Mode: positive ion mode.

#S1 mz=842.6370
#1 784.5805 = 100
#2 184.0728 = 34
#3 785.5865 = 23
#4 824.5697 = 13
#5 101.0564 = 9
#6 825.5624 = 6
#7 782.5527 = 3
No confident match or formula. It comes off at 3.9 min.

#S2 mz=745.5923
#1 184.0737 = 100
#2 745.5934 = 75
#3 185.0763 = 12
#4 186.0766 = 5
No annotation. It comes off at 3.6 min.

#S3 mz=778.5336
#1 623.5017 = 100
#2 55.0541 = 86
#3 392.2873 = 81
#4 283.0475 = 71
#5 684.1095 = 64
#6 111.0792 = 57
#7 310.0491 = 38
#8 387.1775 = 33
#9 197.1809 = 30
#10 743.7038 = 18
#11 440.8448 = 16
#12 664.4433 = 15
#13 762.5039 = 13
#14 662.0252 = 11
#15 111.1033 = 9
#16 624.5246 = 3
Unknown. It comes off at 2.7 min.

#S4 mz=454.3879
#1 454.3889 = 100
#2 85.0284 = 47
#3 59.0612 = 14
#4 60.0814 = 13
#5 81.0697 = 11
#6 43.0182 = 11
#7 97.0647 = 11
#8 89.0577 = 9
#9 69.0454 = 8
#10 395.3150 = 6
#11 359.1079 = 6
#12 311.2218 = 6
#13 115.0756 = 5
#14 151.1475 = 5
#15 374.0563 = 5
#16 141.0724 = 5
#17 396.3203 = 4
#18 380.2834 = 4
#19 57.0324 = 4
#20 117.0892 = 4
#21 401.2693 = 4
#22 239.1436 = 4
Lipid: CAR 20:1 (C27H51NO4, [M+H]+). The chain is known only by its carbons and double bonds. It comes off at 2.8 min.
Fragment ions: 454.3889 C27H52NO4+ precursor; 395.3150 C24H43O4+ (C3H9N lost); 311.2218 C18H31O4+; 151.1475 C11H19+; 115.0756 C6H11O2+; 97.0647 C6H9O+; 85.0284 C4H5O2+; 81.0697 C6H9+; 60.0814 C3H10N+; 57.0324 C3H5O+; 43.0182 C2H3O+

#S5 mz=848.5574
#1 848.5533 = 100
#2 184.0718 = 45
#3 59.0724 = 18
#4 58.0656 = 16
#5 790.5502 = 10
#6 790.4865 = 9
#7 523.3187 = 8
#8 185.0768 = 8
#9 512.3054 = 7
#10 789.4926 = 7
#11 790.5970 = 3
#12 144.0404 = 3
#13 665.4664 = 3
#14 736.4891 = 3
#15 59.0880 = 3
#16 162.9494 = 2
No annotation. It comes off at 3.7 min.

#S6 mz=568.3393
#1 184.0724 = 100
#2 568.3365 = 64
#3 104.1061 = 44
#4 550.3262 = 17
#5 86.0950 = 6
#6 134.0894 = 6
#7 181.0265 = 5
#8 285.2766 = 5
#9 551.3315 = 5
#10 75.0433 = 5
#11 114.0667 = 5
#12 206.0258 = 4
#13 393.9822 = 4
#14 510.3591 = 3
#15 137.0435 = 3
[M+H]+ of LPC 22:6, C30H50NO7P (rule-based lipid annotation). The chain is known only by its carbons and double bonds. It comes off at 4.2 min.
Fragment ions: 568.3365 C30H51NO7P+ precursor; 550.3262 C30H49NO6P+ (H2O lost); 285.2766 C18H37O2+; 184.0724 C5H15NO4P+; 181.0265 C5H10O5P+; 104.1061 C5H14NO+; 75.0433 C3H7O2+

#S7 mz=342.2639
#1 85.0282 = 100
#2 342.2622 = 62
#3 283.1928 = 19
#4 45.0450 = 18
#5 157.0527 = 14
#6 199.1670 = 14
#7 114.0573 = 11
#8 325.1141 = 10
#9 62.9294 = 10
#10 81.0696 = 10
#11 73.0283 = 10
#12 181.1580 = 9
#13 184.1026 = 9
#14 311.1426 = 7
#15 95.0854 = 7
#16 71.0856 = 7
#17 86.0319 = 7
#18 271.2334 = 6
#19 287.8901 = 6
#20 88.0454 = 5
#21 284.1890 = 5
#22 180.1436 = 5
Level 3: CAR 12:1 | C19H35NO4 | [M+H]+. Double-bond position and branching are not determined. It comes off at 3.1 min.
Fragment ions: 342.2622 C19H36NO4+ precursor; 181.1580 C12H21O+; 95.0854 C7H11+; 85.0282 C4H5O2+; 81.0696 C6H9+; 73.0283 C3H5O2+; 71.0856 C5H11+

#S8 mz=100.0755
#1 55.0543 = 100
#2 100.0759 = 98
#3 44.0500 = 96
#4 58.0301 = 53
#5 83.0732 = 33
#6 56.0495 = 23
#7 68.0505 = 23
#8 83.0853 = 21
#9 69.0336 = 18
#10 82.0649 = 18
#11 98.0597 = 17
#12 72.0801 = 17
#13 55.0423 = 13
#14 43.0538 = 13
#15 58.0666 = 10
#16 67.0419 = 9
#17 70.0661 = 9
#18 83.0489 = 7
Likely formula C5H9NO ([M+H]+, ion C5H10NO+). Confidence 0.95. It comes off at 3.3 min.
Fragment ions: 100.0759 C5H10NO+ precursor; 83.0489 C5H7O+ (NH3 lost); 82.0649 C5H8N+ (H2O lost); 72.0801 C4H10N+ (CO lost); 70.0661 C4H8N+ (CH2O lost); 69.0336 C4H5O+ (CH5N lost); 68.0505 C4H6N+ (CH4O lost); 56.0495 C3H6N+ (C2H4O lost); 55.0543 C4H7+ (CH3NO lost); 44.0500 C2H6N+ (C3H4O lost); 43.0538 C3H7+ (C2H3NO lost)

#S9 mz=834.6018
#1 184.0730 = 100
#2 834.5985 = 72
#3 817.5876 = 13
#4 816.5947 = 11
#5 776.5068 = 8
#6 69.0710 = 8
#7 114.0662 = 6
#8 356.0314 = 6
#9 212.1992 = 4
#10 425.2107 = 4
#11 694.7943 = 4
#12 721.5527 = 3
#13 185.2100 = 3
PC 40:6, C48H84NO8P, [M+H]+; phosphatidylcholine by its class-specific fragments. It comes off at 4.1 min.
Fragment ions: 834.5985 C48H85NO8P+ precursor; 816.5947 C48H83NO7P+ (H2O lost); 212.1992 C13H26NO+; 184.0730 C5H15NO4P+; 69.0710 C5H9+

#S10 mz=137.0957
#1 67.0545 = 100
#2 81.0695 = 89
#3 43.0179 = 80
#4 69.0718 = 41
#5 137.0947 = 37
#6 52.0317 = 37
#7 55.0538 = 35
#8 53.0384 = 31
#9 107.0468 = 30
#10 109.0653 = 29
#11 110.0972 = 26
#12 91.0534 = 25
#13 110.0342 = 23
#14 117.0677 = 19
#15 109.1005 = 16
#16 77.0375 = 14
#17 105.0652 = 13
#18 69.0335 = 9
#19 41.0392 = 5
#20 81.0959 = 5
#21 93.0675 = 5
Ion formula C9H13O+; adduct and structure open. Confidence 0.97. It comes off at 2.6 min.
Fragment ions: 137.0947 C9H13O+ precursor; 109.1005 C8H13+ (CO lost); 109.0653 C7H9O+ (C2H4 lost); 91.0534 C7H7+ (C2H6O lost); 81.0695 C6H9+ (C3H4O lost); 77.0375 C6H5+ (C3H8O lost); 69.0335 C4H5O+ (C5H8 lost); 67.0545 C5H7+ (C4H6O lost); 55.0538 C4H7+ (C5H6O lost); 53.0384 C4H5+ (C5H8O lost); 43.0179 C2H3O+ (C7H10 lost); 41.0392 C3H5+ (C6H8O lost)

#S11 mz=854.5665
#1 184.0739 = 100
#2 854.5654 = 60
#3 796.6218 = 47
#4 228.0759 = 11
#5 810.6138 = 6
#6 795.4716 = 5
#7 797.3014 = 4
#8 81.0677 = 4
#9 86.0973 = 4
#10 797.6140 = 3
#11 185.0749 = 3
Level 3: PC 42:10 | C50H80NO8P | [M+H]+. It comes off at 3.5 min.
Fragment ions: 854.5654 C50H81NO8P+ precursor; 184.0739 C5H15NO4P+

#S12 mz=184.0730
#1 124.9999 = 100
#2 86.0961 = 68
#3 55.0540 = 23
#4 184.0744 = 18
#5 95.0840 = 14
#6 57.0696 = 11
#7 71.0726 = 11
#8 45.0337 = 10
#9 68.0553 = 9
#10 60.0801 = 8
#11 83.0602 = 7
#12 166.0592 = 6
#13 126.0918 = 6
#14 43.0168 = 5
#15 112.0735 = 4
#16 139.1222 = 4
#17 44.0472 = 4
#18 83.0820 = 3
Ion formula C5H15NO4P+; adduct and structure open. Confidence 1.00. It comes off at 4.3 min.
Fragment ions: 184.0744 C5H15NO4P+ precursor; 124.9999 C2H6O4P+ (C3H9N lost); 86.0961 C5H12N+ (H3PO4 lost); 60.0801 C3H10N+; 57.0696 C4H9+; 55.0540 C4H7+; 45.0337 C2H5O+; 43.0168 C2H3O+

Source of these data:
Organism: Homo sapiens
Acquired on: 6545 Q-TOF LC/MS
Study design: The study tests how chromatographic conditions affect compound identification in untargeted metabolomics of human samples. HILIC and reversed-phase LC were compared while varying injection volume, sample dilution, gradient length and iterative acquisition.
Dose: 2 uL injection
Study: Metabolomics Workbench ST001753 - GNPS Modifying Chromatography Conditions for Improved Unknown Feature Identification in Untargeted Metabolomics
